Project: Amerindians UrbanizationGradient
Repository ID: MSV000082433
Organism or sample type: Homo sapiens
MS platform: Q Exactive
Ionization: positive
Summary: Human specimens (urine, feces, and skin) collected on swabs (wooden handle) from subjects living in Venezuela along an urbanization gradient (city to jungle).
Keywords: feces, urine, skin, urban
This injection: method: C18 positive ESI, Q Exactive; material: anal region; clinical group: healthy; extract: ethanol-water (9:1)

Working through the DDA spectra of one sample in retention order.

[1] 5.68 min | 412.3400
57.0704:674[C4H9+] 69.0703:228[C5H9+] 71.0859:537[C5H11+] 81.0701:388[C6H9+] 85.1013:414[C6H13+] 89.0598:390 93.0700:245[C7H9+] 95.0856:412[C7H11+] 109.1013:270[C8H13+] 121.0648:831[C8H9O+] 121.1013:267 133.0860:221 165.0912:578[C10H13O2+] 227.1280:999[C12H19O4+]
Interpretation: C24H46NO4+; most likely C24H42O4 as [M+NH4]+. No structure assigned.
Ranked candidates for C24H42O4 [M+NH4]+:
- 2-[2-(2-dodecoxyethoxy)ethoxy]ethoxybenzene, CCCCCCCCCCCCOCCOCCOCCOc1ccccc1, p=0.16
- something else, p=0.84

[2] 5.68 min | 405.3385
57.0704:361[C4H9+] 69.0702:312[C5H9+] 71.0859:346[C5H11+] 81.0701:457[C6H9+] 95.0856:449[C7H11+] 107.0856:321[C8H11+] 109.1013:401[C8H13+] 121.1012:266 135.1169:292[C10H15+] 137.0961:333[C9H13O+] 161.1326:412[C12H17+] 259.2418:342[C19H31+] 369.3163:381[C26H41O+ (2 H2O lost)] 387.3266:999[C26H43O2+ (H2O lost)]
Interpretation: The ion is best explained as C26H45O3+.

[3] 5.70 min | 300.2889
55.0548:281[C4H7+] 57.0704:550[C4H9+] 69.0702:814[C5H9+] 71.0859:385[C5H11+] 81.0701:352[C6H9+] 83.0857:896[C6H11+] 95.0855:405[C7H11+] 97.1012:827[C7H13+] 109.1011:272[C8H13+] 111.1168:375[C8H15+] 121.1011:226 135.1170:243[C10H15+] 282.2792:322[C18H36NO+ (H2O lost)] 300.2895:999[precursor]
Interpretation: Composition C18H38NO2+; not identified further. Likely class: Fatty Acyls.

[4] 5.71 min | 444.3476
69.0702:96[C5H9+] 81.0701:141[C6H9+] 83.0857:91[C6H11+] 95.0856:179[C7H11+] 107.0855:80[C8H11+] 109.1013:153[C8H13+] 121.1012:89 123.1169:90[C9H15+] 263.2368:135[C18H31O+] 340.2764:128[C24H36O+•] 381.3155:399[C27H41O+ (CH5NO2 lost)] 409.3080:69[C28H41O2+ (H2O + NH3 lost)] 427.3207:999[C28H43O3+ (NH3 lost)] 428.3240:96
Interpretation: Tentative composition C28H46NO3+. Another ion of the same compound would help confirm this.

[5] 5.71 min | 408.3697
57.0704:188[C4H9+] 71.0859:199[C5H11+] 81.0701:81[C6H9+] 85.1013:138[C6H13+] 89.0598:999 95.0856:97[C7H11+] 107.0703:86[C4H11O3+] 109.1012:63[C8H13+] 133.0860:416 151.0967:67[C6H15O4+] 177.1124:85 195.1228:561[C8H19O5+] 373.3103:55 391.3458:99
Interpretation: C22H50NO5+; most likely C22H46O5 as [M+NH4]+. No structure assigned.
Ranked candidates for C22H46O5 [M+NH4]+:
- 2-[2-[2-(2-tetradecoxyethoxy)ethoxy]ethoxy]ethanol, CCCCCCCCCCCCCCOCCOCCOCCOCCO, p=0.44
- something else, p=0.56

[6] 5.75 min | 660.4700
57.0704:132[C4H9+] 81.0701:188[C6H9+] 83.0857:209[C6H11+] 95.0856:240[C7H11+] 97.1013:410[C7H13+] 107.0856:171[C8H11+] 109.1013:185[C8H13+] 125.0962:619 189.1123:510[C9H17O4+] 227.1280:999[C12H19O4+] 397.2224:363 415.2326:270[C21H35O8+] 455.3372:382[C26H47O6+] 625.4326:144[C35H61O9+ (H2O + NH3 lost)]
Interpretation: C35H66NO10+; most likely C35H62O10 as [M+NH4]+. No structure assigned.

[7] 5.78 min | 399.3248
57.0704:188[C4H9+] 69.0703:232[C5H9+] 71.0859:175[C5H11+] 81.0701:247[C6H9+] 83.0857:157[C6H11+] 95.0856:320[C7H11+] 97.0649:253[C6H9O+] 97.1013:137[C7H13+] 109.1013:235[C8H13+] 125.0598:168[C7H9O2+] 203.1431:133[C14H19O+] 341.2843:999[C24H37O+ (C3H6O lost)] 381.3166:240[C27H41O+ (H2O lost)] 399.3258:400[precursor]
Interpretation: Composition C27H43O2+; not identified further.

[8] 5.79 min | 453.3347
57.0704:48[C4H9+] 69.0702:46[C5H9+] 81.0701:70[C6H9+] 93.0700:40[C7H9+] 95.0856:109[C7H11+] 109.1013:62[C8H13+] 121.1012:96 123.1169:42[C9H15+] 133.1012:39 399.3255:78[C27H43O2+ (C3H2O lost)] 400.3293:55 407.3323:142[C29H43O+ (CH2O2 lost)] 435.3260:106[C30H43O2+ (H2O lost)] 453.3365:999[precursor]
Interpretation: Tentative composition C30H45O3+.

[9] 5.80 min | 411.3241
81.0700:343[C6H9+] 95.0856:818[C7H11+] 107.0855:667[C8H11+] 109.1012:681[C8H13+] 119.0856:573[C9H11+] 121.1012:960 123.1168:346[C9H15+] 133.1012:714 135.1168:475[C10H15+] 159.1169:345[C12H15+] 161.1326:351[C12H17+] 201.1637:607[C15H21+] 203.1795:370[C15H23+] 411.3243:999[precursor]
Interpretation: Composition C28H43O2+; not identified further.

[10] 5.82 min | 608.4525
57.0704:151[C4H9+] 69.0703:161[C5H9+] 71.0859:199[C5H11+] 81.0701:246[C6H9+] 95.0856:358[C7H11+] 97.1013:148[C7H13+] 107.0856:145[C8H11+] 109.1013:216[C8H13+] 119.0857:143[C9H11+] 121.1012:140 145.1013:142[C11H13+] 393.3521:206 411.3626:541[C29H47O+] 429.3733:999[C29H49O2+]
Interpretation: C35H62NO7+; most likely C35H58O7 as [M+NH4]+. No structure assigned. Likely class: Steroids and steroid derivatives.

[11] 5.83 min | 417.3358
59.0497:68[C3H7O+] 81.0701:47[C6H9+] 95.0856:92[C7H11+] 109.1012:66[C8H13+] 121.1012:74 135.0804:73[C9H11O+] 217.1955:46[C16H25+] 273.2212:89[C19H29O+] 323.2732:68[C24H35+ (C3H10O3 lost)] 341.2843:999[C24H37O+ (C3H8O2 lost)] 342.2877:82 381.3155:358[C27H41O+ (2 H2O lost)] 399.3258:106[C27H43O2+ (H2O lost)] 417.3373:48[precursor]
Interpretation: Composition C27H45O3+; not identified further.

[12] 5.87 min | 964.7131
57.0704:221[C4H9+] 71.0859:247[C5H11+] 73.0651:110[C4H9O+] 83.0857:49[C6H11+] 85.1013:180[C6H13+] 87.0442:209[C4H7O2+] 89.0598:999[C4H9O2+] 97.1013:63[C7H13+] 111.1168:42[C8H15+] 117.0910:112[C6H13O2+] 131.0702:46[C6H11O3+] 133.0860:449 177.1123:133[C8H17O4+] 447.3467:55[C28H47O4+]
Interpretation: C48H102NO17+; most likely C48H98O17 as [M+NH4]+. No structure assigned.
Ranked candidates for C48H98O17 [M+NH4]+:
- CCCCCCCCCCCCCCCCOCCOCCOCCOCCOCCOCCOCCOCCOCCOCCOCCOCCOCCOCCOCCOCCO, p=0.30
- something else, p=0.70

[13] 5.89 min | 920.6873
57.0704:248[C4H9+] 69.0703:42[C5H9+] 71.0859:223[C5H11+] 73.0651:114[C4H9O+] 83.0857:53[C6H11+] 85.1013:189[C6H13+] 87.0442:167[C4H7O2+] 89.0598:999[C4H9O2+] 97.1012:73[C7H13+] 111.1169:43[C8H15+] 117.0910:118[C6H13O2+] 133.0860:539 177.1122:164[C8H17O4+] 447.3453:63[C28H47O4+]
Interpretation: C46H98NO16+; most likely C46H94O16 as [M+NH4]+. No structure assigned. Likely class: Organooxygen compounds.

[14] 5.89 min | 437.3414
57.0704:97[C4H9+] 67.0546:92[C5H7+] 69.0702:102[C5H9+] 81.0701:209[C6H9+] 83.0857:96[C6H11+] 95.0856:274[C7H11+] 97.1012:82[C7H13+] 109.1012:156[C8H13+] 121.1012:101 123.1168:82[C9H15+] 339.2686:82[C24H35O+ (C6H10O lost)] 340.2757:154[C24H36O+•] 419.3888:175 437.3416:999[precursor]
Interpretation: Composition C30H45O2+; not identified further.

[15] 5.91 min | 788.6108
57.0704:243[C4H9+] 69.0703:59[C5H9+] 71.0859:255[C5H11+] 73.0651:96[C4H9O+] 83.0858:64[C6H11+] 85.1014:164[C6H13+] 87.0442:263[C4H7O2+] 89.0598:999[C4H9O2+] 97.1013:76[C7H13+] 117.0911:94[C6H13O2+] 133.0860:487 177.1123:146[C8H17O4+] 184.0735:140[C9H12O4+•] 447.3471:46
Interpretation: C40H86NO13+; most likely C40H82O13 as [M+NH4]+. No structure assigned. Likely class: Organooxygen compounds.
Ranked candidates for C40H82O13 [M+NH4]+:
- CCCCCCCCCCCCCCCCOCCOCCOCCOCCOCCOCCOCCOCCOCCOCCOCCOCCO, p=0.30
- something else, p=0.70

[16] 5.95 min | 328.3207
55.0548:287[C4H7+] 57.0704:648[C4H9+] 69.0703:751[C5H9+] 71.0858:439[C5H11+] 81.0701:403[C6H9+] 83.0857:679[C6H11+] 85.1014:295[C6H13+] 89.0598:270 95.0856:407[C7H11+] 97.1013:766[C7H13+] 109.1013:271[C8H13+] 111.1167:330[C8H15+] 310.3101:508[C20H40NO+ (H2O lost)] 328.3207:999[precursor]
Interpretation: Composition C20H42NO2+; not identified further. Likely class: Fatty Acyls.

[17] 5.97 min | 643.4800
57.0704:262[C4H9+] 81.0701:332[C6H9+] 83.0857:340[C6H11+] 95.0856:316[C7H11+] 97.1013:778[C7H13+] 107.0856:278[C8H11+] 125.0962:999 189.1122:920[C9H17O4+] 227.1280:680[C12H19O4+] 313.2733:385[C19H37O3+] 369.2273:526[C20H33O6+] 387.2385:462[C20H35O7+] 455.3738:253[C27H51O5+] 483.3690:324[C28H51O6+]
Interpretation: C36H67O9+; most likely C36H66O9 as [M+H]+. No structure assigned.

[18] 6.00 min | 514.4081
81.0701:462[C6H9+] 95.0856:181[C7H11+] 99.0441:211[C5H7O2+] 101.0598:175[C5H9O2+] 107.0856:129[C8H11+] 109.1013:204[C8H13+] 121.1013:140 125.0598:125[C7H9O2+] 149.0963:274[C10H13O+] 163.1119:180[C11H15O+] 167.1069:309[C10H15O2+] 191.1068:262[C12H15O2+] 209.1175:999[C12H17O3+] 479.3734:689[C29H51O5+ (H2O + NH3 lost)]
Interpretation: C29H56NO6+; most likely C29H52O6 as [M+NH4]+. No structure assigned.

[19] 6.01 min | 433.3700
57.0704:190[C4H9+] 69.0703:148[C5H9+] 71.0859:165[C5H11+] 81.0701:141[C6H9+] 95.0856:180[C7H11+] 109.1013:133[C8H13+] 121.0648:565[C8H9O+] 161.0962:240[C11H13O+] 171.1380:235[C10H19O2+] 173.1326:149[C13H17+] 199.1693:196[C12H23O2+] 355.3364:164[C26H43+ (C2H6O3 lost)] 397.3463:180[C28H45O+ (2 H2O lost)] 415.3572:999[C28H47O2+ (H2O lost)]
Interpretation: Best formula C28H48O3 as [M+H]+; not identified further.

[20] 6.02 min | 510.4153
55.0548:114[C4H7+] 85.0649:300[C5H9O+] 99.0441:999[C5H7O2+] 101.0598:403[C5H9O2+] 105.0699:115[C8H9+] 113.0597:337[C6H9O2+] 129.0547:157[C6H9O3+] 133.1012:455 147.1169:174[C11H15+] 151.1120:124[C10H15O+] 157.1013:129[C12H13+] 175.1119:542[C12H15O+] 193.1224:765[C12H17O2+] 211.1330:848[C12H19O3+]
Interpretation: C30H56NO5+; most likely C30H52O5 as [M+NH4]+. No structure assigned.

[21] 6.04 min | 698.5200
57.0704:199[C4H9+] 81.0701:340[C6H9+] 83.0857:253[C6H11+] 95.0856:383[C7H11+] 97.1013:273[C7H13+] 107.0856:230[C8H11+] 109.1013:236[C8H13+] 125.0961:238 135.1168:399[C10H15+] 163.1119:626[C11H15O+] 227.1280:999[C12H19O4+] 313.2731:302[C19H37O3+] 425.2539:258[C23H37O7+] 455.3732:311[C27H51O5+]
Interpretation: C39H72NO9+; most likely C39H68O9 as [M+NH4]+. No structure assigned.

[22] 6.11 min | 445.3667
57.0705:538[C4H9+] 69.0702:797[C5H9+] 81.0702:788[C6H9+] 83.0857:559[C6H11+] 95.0855:999[C7H11+] 97.1012:607[C7H13+] 107.0854:487[C8H11+] 109.1012:785[C8H13+] 145.1010:490[C11H13+] 159.1172:528[C12H15+] 381.3517:736[C28H45+ (CH2O2 + H2O lost)] 409.3442:506 427.3563:662[C29H47O2+ (H2O lost)] 445.3655:503[precursor]
Interpretation: Composition C29H49O3+; not identified further.

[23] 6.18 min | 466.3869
55.0548:187[C4H7+] 79.0544:140[C6H7+] 81.0701:111[C6H9+] 93.0699:149[C7H9+] 95.0855:119[C7H11+] 99.0441:999[C5H7O2+] 101.0598:182[C5H9O2+] 105.0700:350[C8H9+] 119.0856:206[C9H11+] 133.1012:828 147.1169:323[C11H15+] 157.1014:242[C12H13+] 175.1119:535[C12H15O+] 193.1224:617[C12H17O2+]
Interpretation: C28H52NO4+; most likely C28H48O4 as [M+NH4]+. No structure assigned.

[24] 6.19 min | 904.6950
57.0704:208[C4H9+] 71.0859:211[C5H11+] 73.0651:103[C4H9O+] 83.0857:49[C6H11+] 85.1014:164[C6H13+] 87.0442:258[C4H7O2+] 89.0598:999[C4H9O2+] 97.1013:84[C7H13+] 111.1171:41[C8H15+] 117.0912:111[C6H13O2+] 131.0705:41[C6H11O3+] 133.0860:498 177.1124:166[C8H17O4+] 447.3464:56[C28H47O4+]
Interpretation: C46H98NO15+; most likely C46H94O15 as [M+NH4]+. No structure assigned. Likely class: Organooxygen compounds.
Ranked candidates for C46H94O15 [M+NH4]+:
- CCCCCCCCCCCCCCCCCCOCCOCCOCCOCCOCCOCCOCCOCCOCCOCCOCCOCCOCCOCCO, p=0.49
- something else, p=0.51

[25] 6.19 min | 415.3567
57.0704:57[C4H9+] 69.0702:54[C5H9+] 71.0859:58[C5H11+] 81.0701:176[C6H9+] 95.0856:173[C7H11+] 97.1013:64[C7H13+] 107.0856:135[C8H11+] 109.1012:77[C8H13+] 119.0856:53[C9H11+] 135.1168:58[C10H15+] 175.1119:86[C12H15O+] 379.3357:56[C28H43+ (2 H2O lost)] 397.3465:108[C28H45O+ (H2O lost)] 415.3571:999[precursor]
Interpretation: C28H47O2+; most likely C28H46O2 as [M+H]+. No structure assigned. Likely class: Steroids and steroid derivatives.
Ranked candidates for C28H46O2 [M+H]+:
- 7-Ketocampesterol, CC(C)C(C)CCC(C)C1CCC2C3C(=O)C=C4CC(O)CCC4(C)C3CCC12C, p=0.12
- CC(C)C(C)CCC(C)C1CCC2C3C(C=O)=C4CC(O)CCC4(C)C3CCC12C, p=0.10
- 5a-Campestan-3,6-dion, CC(C)C(C)CCC(C)C1CCC2C3CC(=O)C4CC(=O)CCC4(C)C3CCC12C, p=0.04
- CCC(CCCC1CCC2C3C(=O)C=C4CC(O)CCC4(C)C3CCC12C)C(C)C, p=0.04
- CC(CCCC(C)(C)C)C1CCC2C3C(=O)C=C4CC(O)CCC4(C)C3CCC12C, p=0.03
- something else, p=0.67

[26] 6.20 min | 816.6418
57.0704:255[C4H9+] 69.0702:44[C5H9+] 71.0859:248[C5H11+] 73.0651:99[C4H9O+] 83.0857:63[C6H11+] 85.1013:192[C6H13+] 87.0442:132[C4H7O2+] 89.0598:999[C4H9O2+] 97.1013:91[C7H13+] 111.1170:48[C8H15+] 117.0911:105[C6H13O2+] 133.0860:532 177.1123:154[C8H17O4+] 447.3472:64[C28H47O4+]
Interpretation: C42H90NO13+; most likely C42H86O13 as [M+NH4]+. No structure assigned. Likely class: Organooxygen compounds.
Ranked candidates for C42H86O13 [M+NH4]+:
- CCCCCCCCCCCCCCCCCCOCCOCCOCCOCCOCCOCCOCCOCCOCCOCCOCCOCCO, p=0.49
- something else, p=0.51

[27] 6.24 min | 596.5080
57.0704:250[C4H9+] 71.0859:263[C5H11+] 85.1013:191[C6H13+] 87.0442:93[C4H7O2+] 89.0598:999 93.0699:77[C7H9+] 95.0856:97[C7H11+] 97.1013:75[C7H13+] 133.0860:519 137.0962:218[C9H13O+] 155.1068:101[C9H15O2+] 177.1123:154 183.1017:86[C10H15O3+] 195.1018:72[C11H15O3+]
Interpretation: C32H70NO8+; most likely C32H66O8 as [M+NH4]+. No structure assigned. Likely class: Organooxygen compounds.
Ranked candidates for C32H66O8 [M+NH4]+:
- CCCCCCCCCCCCCCCCCCOCCOCCOCCOCCOCCOCCOCCO, p=0.51
- something else, p=0.49

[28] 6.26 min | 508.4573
57.0704:216[C4H9+] 71.0859:248[C5H11+] 73.0651:44[C4H9O+] 83.0857:45[C6H11+] 85.1013:192[C6H13+] 87.0442:64[C4H7O2+] 89.0598:999 97.1013:55[C7H13+] 133.0860:529 151.0965:47[C6H15O4+] 177.1122:109 239.1491:181[C10H23O6+] 447.3480:49 491.4306:153[C28H59O6+ (NH3 lost)]
Interpretation: C28H62NO6+; most likely C28H58O6 as [M+NH4]+. No structure assigned. Likely class: Organooxygen compounds.
Ranked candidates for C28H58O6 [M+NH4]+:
- 2-[2-[2-[2-(2-octadecoxyethoxy)ethoxy]ethoxy]ethoxy]ethanol, CCCCCCCCCCCCCCCCCCOCCOCCOCCOCCOCCO, p=0.49
- something else, p=0.51

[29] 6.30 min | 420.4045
57.0704:202[C4H9+] 71.0859:243[C5H11+] 85.1014:144[C6H13+] 89.0598:999 95.0857:99[C7H11+] 109.1013:73[C8H13+] 121.1014:86 133.0860:223 151.0967:540[C6H15O4+] 173.1327:198 175.1480:102[C13H19+] 191.1795:84[C14H23+] 217.1591:550 403.3799:77[C24H51O4+ (NH3 lost)]
Interpretation: C24H54NO4+; most likely C24H50O4 as [M+NH4]+. No structure assigned. Likely class: Organooxygen compounds.
Ranked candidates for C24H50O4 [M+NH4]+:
- 2-[2-(2-octadecoxyethoxy)ethoxy]ethanol, CCCCCCCCCCCCCCCCCCOCCOCCOCCO, p=0.43
- something else, p=0.57

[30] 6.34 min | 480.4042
69.0339:44[C4H5O+] 81.0701:115[C6H9+] 93.0699:92[C7H9+] 97.0284:96[C5H5O2+] 105.0699:70[C8H9+] 107.0856:187[C8H11+] 111.0441:999[C6H7O2+] 133.1012:411 135.1169:52[C10H15+] 143.0857:57[C11H11+] 151.1119:54[C10H15O+] 161.0962:527[C11H13O+] 179.1067:490[C11H15O2+]
Interpretation: C29H54NO4+; most likely C29H50O4 as [M+NH4]+. No structure assigned.

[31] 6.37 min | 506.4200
69.0704:111[C5H9+] 81.0701:218[C6H9+] 93.0699:185[C7H9+] 95.0857:209[C7H11+] 99.0443:308[C5H7O2+] 105.0701:121[C8H9+] 107.0857:249[C8H11+] 111.0441:999[C6H7O2+] 133.1012:642 135.1173:108[C10H15+] 161.0963:636[C11H13O+] 175.1123:152[C12H15O+] 179.1067:421[C11H15O2+] 264.2680:126[C18H34N+]
Interpretation: Tentative composition C31H56NO4+.

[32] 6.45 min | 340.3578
57.0705:15[C4H9+] 71.0860:9[C5H11+] 74.0967:111[C4H12N+] 85.1012:7[C6H13+] 340.3578:999[precursor]
Interpretation: C22H46NO+; most likely C22H45NO as [M+H]+. No structure assigned. Likely class: Fatty Acyls.
Ranked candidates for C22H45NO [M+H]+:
- N,N-diethyloctadecanamide, CCCCCCCCCCCCCCCCCC(=O)N(CC)CC, p=0.49
- something else, p=0.51

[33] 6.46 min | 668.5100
81.0701:570[C6H9+] 95.0856:610[C7H11+] 99.0442:999[C5H7O2+] 107.0856:446[C8H11+] 109.1013:413[C8H13+] 111.0805:474[C7H11O+] 125.0962:363 147.1167:340[C11H15+] 149.0963:548[C10H13O+] 151.1119:484[C10H15O+] 167.1066:377[C10H15O2+] 183.1013:340[C10H15O3+] 359.2216:420[C22H31O4+] 377.2320:562
Interpretation: hexosylceramide; HexCer 32:3;O2; C38H69NO8; [M+H]+. Sum composition; the individual chains are not resolved.
